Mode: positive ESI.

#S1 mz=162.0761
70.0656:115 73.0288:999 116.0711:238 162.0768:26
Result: Ion formula C6H12NO4+; adduct and structure open. Confidence 0.99. Retention time: 6.8 min. CE 35.
Fragment ions: 70.0656 C4H8N+; 73.0288 C3H5O2+; 116.0711 C5H10NO2+; 162.0768 C6H12NO4+ (precursor)

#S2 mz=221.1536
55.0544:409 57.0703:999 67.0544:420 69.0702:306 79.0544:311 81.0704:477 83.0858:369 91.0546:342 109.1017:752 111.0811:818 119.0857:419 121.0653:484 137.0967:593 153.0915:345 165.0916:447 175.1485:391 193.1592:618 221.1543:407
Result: Ion formula C14H21O2+; adduct and structure open. Confidence 1.00. Retention time: 6.8 min. CE 35.
Fragment ions: 55.0544 C4H7+; 57.0703 C4H9+; 67.0544 C5H7+; 69.0702 C5H9+; 79.0544 C6H7+; 81.0704 C6H9+; 83.0858 C6H11+; 91.0546 C7H7+; 109.1017 C8H13+; 111.0811 C7H11O+; 119.0857 C9H11+; 121.0653 C8H9O+; 137.0967 C9H13O+; 153.0915 C9H13O2+; 165.0916 C10H13O2+; 175.1485 C13H19+; 193.1592 C13H21O+; 221.1543 C14H21O2+ (precursor)

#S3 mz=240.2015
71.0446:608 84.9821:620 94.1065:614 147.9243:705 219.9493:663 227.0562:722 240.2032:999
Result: No annotation. Retention time: 6.8 min. CE 35.

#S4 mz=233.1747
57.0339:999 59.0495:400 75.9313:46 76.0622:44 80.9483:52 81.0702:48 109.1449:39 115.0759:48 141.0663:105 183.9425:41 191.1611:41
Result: Ion formula C12H25O4+; adduct and structure open. Confidence 0.98. Retention time: 6.8 min. CE 35.
Chance of each structure: C=CCOCC(C)OCC(C)OCC(C)O as [M+H]+, p=5%; Tetrapropylene glycol, CC(O)COC(C)COC(C)COC(C)CO as [M+H-H2O]+, p=5%; not listed, p=90%
Fragment ions: 57.0339 C3H5O+; 59.0495 C3H7O+; 81.0702 C6H9+; 115.0759 C6H11O2+

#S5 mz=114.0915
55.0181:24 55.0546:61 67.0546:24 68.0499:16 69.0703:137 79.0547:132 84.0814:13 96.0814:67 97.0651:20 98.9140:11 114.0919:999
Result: Ion formula C6H12NO+; adduct and structure open. Confidence 1.00. Retention time: 6.8 min. CE 35.
Fragment ions: 55.0181 C3H3O+; 55.0546 C4H7+; 67.0546 C5H7+; 68.0499 C4H6N+; 69.0703 C5H9+; 79.0547 C6H7+; 84.0814 C5H10N+; 96.0814 C6H10N+; 97.0651 C6H9O+; 114.0919 C6H12NO+ (precursor)

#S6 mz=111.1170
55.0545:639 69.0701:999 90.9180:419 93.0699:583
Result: Ion formula C8H15+; adduct and structure open. Confidence 1.00. Retention time: 6.8 min. CE 35.
Fragment ions: 55.0545 C4H7+; 69.0701 C5H9+

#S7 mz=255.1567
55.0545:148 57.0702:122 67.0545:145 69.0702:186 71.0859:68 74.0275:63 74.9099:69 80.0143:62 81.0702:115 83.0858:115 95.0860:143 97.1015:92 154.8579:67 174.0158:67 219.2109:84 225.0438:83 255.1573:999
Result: Ion formula C12H24NaO4+; adduct and structure open. Another ion of the same compound would help confirm this. Confidence 0.96. Retention time: 6.8 min. CE 35.
Fragment ions: 55.0545 C4H7+; 57.0702 C4H9+; 67.0545 C5H7+; 69.0702 C5H9+; 71.0859 C5H11+; 81.0702 C6H9+; 83.0858 C6H11+; 95.0860 C7H11+; 97.1015 C7H13+; 255.1573 C12H24NaO4+ (precursor)

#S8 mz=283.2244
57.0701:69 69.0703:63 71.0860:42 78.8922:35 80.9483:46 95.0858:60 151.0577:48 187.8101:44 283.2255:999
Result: C15H32NaO3+; most likely C15H32O3 as [M+Na]+. No structure assigned. Class: Organooxygen compounds. Another ion of the same compound would help confirm this. Confidence 0.90. Retention time: 6.8 min. CE 35.
Fragment ions: 57.0701 C4H9+; 69.0703 C5H9+; 71.0860 C5H11+; 95.0858 C7H11+; 283.2255 C15H32NaO3+ (precursor)

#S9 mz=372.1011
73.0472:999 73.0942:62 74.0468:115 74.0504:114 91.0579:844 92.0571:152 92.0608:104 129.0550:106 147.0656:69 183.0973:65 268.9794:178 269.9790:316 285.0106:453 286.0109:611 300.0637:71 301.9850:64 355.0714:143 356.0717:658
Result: No annotation. Retention time: 6.9 min. CE 35.

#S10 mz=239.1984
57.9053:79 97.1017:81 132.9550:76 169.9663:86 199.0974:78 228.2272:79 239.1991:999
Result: No confident match or formula. Retention time: 6.9 min. CE 35.

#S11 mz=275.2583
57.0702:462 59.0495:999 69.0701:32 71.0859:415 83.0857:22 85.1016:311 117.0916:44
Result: C16H35O3+; most likely C16H34O3 as [M+H]+. No structure assigned. Confidence 0.99. Retention time: 6.9 min. CE 35.
Chance of each structure for C16H34O3 [M+H]+: 1-(1-decoxypropan-2-yloxy)propan-2-ol, CCCCCCCCCCOCC(C)OCC(C)O, p=11%; CC(C)CCCC(C)CCOCC(C)OCC(C)O (in silico), p=8%; not listed, p=81%
Fragment ions: 57.0702 C4H9+; 59.0495 C3H7O+; 71.0859 C5H11+; 85.1016 C6H13+; 117.0916 C6H13O2+

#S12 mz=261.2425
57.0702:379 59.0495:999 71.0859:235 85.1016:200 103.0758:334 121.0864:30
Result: C15H33O3+; most likely C15H32O3 as [M+H]+. No structure assigned. Class: Organooxygen compounds. Confidence 0.97. Retention time: 6.9 min. CE 35.
Chance of each structure for C15H32O3 [M+H]+: 1-[2-(2-methoxyethoxy)ethoxy]decane, CCCCCCCCCCOCCOCCOC, p=45%; not listed, p=55%
Fragment ions: 57.0702 C4H9+; 59.0495 C3H7O+; 71.0859 C5H11+; 85.1016 C6H13+; 103.0758 C5H11O2+

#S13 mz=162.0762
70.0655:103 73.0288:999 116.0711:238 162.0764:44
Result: Ion formula C6H12NO4+; adduct and structure open. Confidence 0.99. Retention time: 6.9 min. CE 35.
Fragment ions: 70.0655 C4H8N+; 73.0288 C3H5O2+; 116.0711 C5H10NO2+; 162.0764 C6H12NO4+ (precursor)

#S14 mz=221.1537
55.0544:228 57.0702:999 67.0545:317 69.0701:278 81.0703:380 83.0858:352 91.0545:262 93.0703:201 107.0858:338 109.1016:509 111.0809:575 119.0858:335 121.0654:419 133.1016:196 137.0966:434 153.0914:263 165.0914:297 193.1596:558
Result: Ion formula C14H21O2+; adduct and structure open. Confidence 1.00. Retention time: 6.9 min. CE 35.
Fragment ions: 55.0544 C4H7+; 57.0702 C4H9+; 67.0545 C5H7+; 69.0701 C5H9+; 81.0703 C6H9+; 83.0858 C6H11+; 91.0545 C7H7+; 93.0703 C7H9+; 107.0858 C8H11+; 109.1016 C8H13+; 111.0809 C7H11O+; 119.0858 C9H11+; 121.0654 C8H9O+; 133.1016 C10H13+; 137.0966 C9H13O+; 153.0914 C9H13O2+; 165.0914 C10H13O2+; 193.1596 C13H21O+

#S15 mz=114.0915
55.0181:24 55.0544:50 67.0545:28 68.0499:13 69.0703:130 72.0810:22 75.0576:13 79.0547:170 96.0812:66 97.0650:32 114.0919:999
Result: Ion formula C6H12NO+; adduct and structure open. Confidence 1.00. Retention time: 6.9 min. CE 35.
Fragment ions: 55.0181 C3H3O+; 55.0544 C4H7+; 67.0545 C5H7+; 68.0499 C4H6N+; 69.0703 C5H9+; 72.0810 C4H10N+; 79.0547 C6H7+; 96.0812 C6H10N+; 97.0650 C6H9O+; 114.0919 C6H12NO+ (precursor)

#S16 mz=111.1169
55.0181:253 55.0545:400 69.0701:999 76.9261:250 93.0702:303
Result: Ion formula C8H15+; adduct and structure open. Confidence 1.00. Retention time: 6.9 min. CE 35.
Fragment ions: 55.0545 C4H7+; 69.0701 C5H9+

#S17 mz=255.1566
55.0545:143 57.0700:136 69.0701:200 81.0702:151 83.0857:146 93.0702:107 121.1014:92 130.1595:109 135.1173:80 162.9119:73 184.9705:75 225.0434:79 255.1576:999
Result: Ion formula C12H24NaO4+; adduct and structure open. Another ion of the same compound would help confirm this. Confidence 0.96. Retention time: 6.9 min. CE 35.
Fragment ions: 55.0545 C4H7+; 57.0700 C4H9+; 69.0701 C5H9+; 81.0702 C6H9+; 83.0857 C6H11+; 93.0702 C7H9+; 121.1014 C9H13+; 135.1173 C10H15+; 255.1576 C12H24NaO4+ (precursor)

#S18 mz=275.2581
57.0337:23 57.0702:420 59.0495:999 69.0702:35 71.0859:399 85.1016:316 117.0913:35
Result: C16H35O3+; most likely C16H34O3 as [M+H]+. No structure assigned. Confidence 0.99. Retention time: 7.0 min. CE 35.
Chance of each structure for C16H34O3 [M+H]+: 1-(1-decoxypropan-2-yloxy)propan-2-ol, CCCCCCCCCCOCC(C)OCC(C)O, p=11%; CC(C)CCCC(C)CCOCC(C)OCC(C)O (in silico), p=8%; not listed, p=81%
Fragment ions: 57.0702 C4H9+; 59.0495 C3H7O+; 71.0859 C5H11+; 85.1016 C6H13+

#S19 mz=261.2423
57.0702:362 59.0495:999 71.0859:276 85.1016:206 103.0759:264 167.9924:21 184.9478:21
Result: C15H33O3+; most likely C15H32O3 as [M+H]+. No structure assigned. Confidence 0.97. Retention time: 7.0 min. CE 35.
Chance of each structure for C15H32O3 [M+H]+: 1-[2-(2-methoxyethoxy)ethoxy]decane, CCCCCCCCCCOCCOCCOC, p=45%; not listed, p=55%
Fragment ions: 57.0702 C4H9+; 59.0495 C3H7O+; 71.0859 C5H11+; 85.1016 C6H13+; 103.0759 C5H11O2+

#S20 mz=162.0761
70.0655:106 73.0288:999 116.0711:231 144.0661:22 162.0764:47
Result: Ion formula C6H12NO4+; adduct and structure open. Confidence 0.99. Retention time: 7.0 min. CE 35.
Fragment ions: 70.0655 C4H8N+; 73.0288 C3H5O2+; 116.0711 C5H10NO2+; 162.0764 C6H12NO4+ (precursor)

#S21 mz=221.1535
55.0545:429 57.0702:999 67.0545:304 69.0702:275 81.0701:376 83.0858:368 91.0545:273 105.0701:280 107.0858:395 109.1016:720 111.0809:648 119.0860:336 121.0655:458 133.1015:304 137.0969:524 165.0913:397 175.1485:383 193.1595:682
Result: Ion formula C14H21O2+; adduct and structure open. Confidence 1.00. Retention time: 7.0 min. CE 35.
Fragment ions: 55.0545 C4H7+; 57.0702 C4H9+; 67.0545 C5H7+; 69.0702 C5H9+; 81.0701 C6H9+; 83.0858 C6H11+; 91.0545 C7H7+; 105.0701 C8H9+; 107.0858 C8H11+; 109.1016 C8H13+; 111.0809 C7H11O+; 119.0860 C9H11+; 121.0655 C8H9O+; 133.1015 C10H13+; 137.0969 C9H13O+; 165.0913 C10H13O2+; 175.1485 C13H19+; 193.1595 C13H21O+

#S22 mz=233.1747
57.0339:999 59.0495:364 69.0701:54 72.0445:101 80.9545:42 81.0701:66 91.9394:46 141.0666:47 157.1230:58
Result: Ion formula C12H25O4+; adduct and structure open. Confidence 0.98. Retention time: 7.0 min. CE 35.
Chance of each structure: C=CCOCC(C)OCC(C)OCC(C)O as [M+H]+, p=5%; Tetrapropylene glycol, CC(O)COC(C)COC(C)COC(C)CO as [M+H-H2O]+, p=5%; not listed, p=90%
Fragment ions: 57.0339 C3H5O+; 59.0495 C3H7O+; 69.0701 C5H9+; 81.0701 C6H9+; 157.1230 C9H17O2+

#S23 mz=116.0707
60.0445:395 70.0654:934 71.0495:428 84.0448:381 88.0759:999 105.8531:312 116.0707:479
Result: Ion formula C5H10NO2+; adduct and structure open. Confidence 0.99. Retention time: 7.0 min. CE 35.
Fragment ions: 60.0445 C2H6NO+; 70.0654 C4H8N+; 71.0495 C4H7O+; 84.0448 C4H6NO+; 88.0759 C4H10NO+; 116.0707 C5H10NO2+ (precursor)

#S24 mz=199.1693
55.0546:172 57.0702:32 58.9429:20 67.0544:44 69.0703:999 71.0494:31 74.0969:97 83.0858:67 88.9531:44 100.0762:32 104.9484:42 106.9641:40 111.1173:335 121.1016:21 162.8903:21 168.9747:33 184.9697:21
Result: Ion formula C12H23O2+; adduct and structure open. Confidence 1.00. Retention time: 7.0 min. CE 35.
Fragment ions: 55.0546 C4H7+; 67.0544 C5H7+; 69.0703 C5H9+; 83.0858 C6H11+; 111.1173 C8H15+

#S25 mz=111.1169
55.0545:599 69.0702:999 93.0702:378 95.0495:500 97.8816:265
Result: Ion formula C8H15+; adduct and structure open. Confidence 1.00. Retention time: 7.0 min. CE 35.
Fragment ions: 55.0545 C4H7+; 69.0702 C5H9+

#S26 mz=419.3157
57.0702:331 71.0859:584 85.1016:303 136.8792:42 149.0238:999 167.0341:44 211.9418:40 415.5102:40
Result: Best formula C26H42O4 as [M+H]+; not identified further. Retention time: 7.0 min. CE 35.
Fragment ions: 57.0702 C4H9+; 71.0859 C5H11+; 85.1016 C6H13+; 149.0238 C8H5O3+; 167.0341 C8H7O4+

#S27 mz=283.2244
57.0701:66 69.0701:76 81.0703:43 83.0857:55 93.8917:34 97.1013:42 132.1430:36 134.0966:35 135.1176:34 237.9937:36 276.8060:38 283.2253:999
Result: C15H32NaO3+; most likely C15H32O3 as [M+Na]+. No structure assigned. Another ion of the same compound would help confirm this. Confidence 0.90. Retention time: 7.0 min. CE 35.
Fragment ions: 57.0701 C4H9+; 69.0701 C5H9+; 81.0703 C6H9+; 83.0857 C6H11+; 97.1013 C7H13+; 135.1176 C10H15+; 283.2253 C15H32NaO3+ (precursor)

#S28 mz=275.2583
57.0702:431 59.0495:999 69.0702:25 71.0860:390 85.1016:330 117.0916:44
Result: C16H35O3+; most likely C16H34O3 as [M+H]+. No structure assigned. Confidence 0.99. Retention time: 7.0 min. CE 35.
Chance of each structure for C16H34O3 [M+H]+: 1-(1-decoxypropan-2-yloxy)propan-2-ol, CCCCCCCCCCOCC(C)OCC(C)O, p=11%; CC(C)CCCC(C)CCOCC(C)OCC(C)O (in silico), p=8%; not listed, p=81%
Fragment ions: 57.0702 C4H9+; 59.0495 C3H7O+; 71.0860 C5H11+; 85.1016 C6H13+; 117.0916 C6H13O2+

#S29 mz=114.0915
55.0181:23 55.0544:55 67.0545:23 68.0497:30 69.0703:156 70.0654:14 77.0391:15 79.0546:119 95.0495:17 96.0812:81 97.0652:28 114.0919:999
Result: Ion formula C6H12NO+; adduct and structure open. Confidence 1.00. Retention time: 7.0 min. CE 35.
Fragment ions: 55.0181 C3H3O+; 55.0544 C4H7+; 67.0545 C5H7+; 68.0497 C4H6N+; 69.0703 C5H9+; 70.0654 C4H8N+; 79.0546 C6H7+; 96.0812 C6H10N+; 97.0652 C6H9O+; 114.0919 C6H12NO+ (precursor)

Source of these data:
Sample origin: Vibrio cholerae
MS platform: Thermo Fusion Orbitrap
Method: rp pos
Material: bacterial cells
Strain: N16961 background
Sample: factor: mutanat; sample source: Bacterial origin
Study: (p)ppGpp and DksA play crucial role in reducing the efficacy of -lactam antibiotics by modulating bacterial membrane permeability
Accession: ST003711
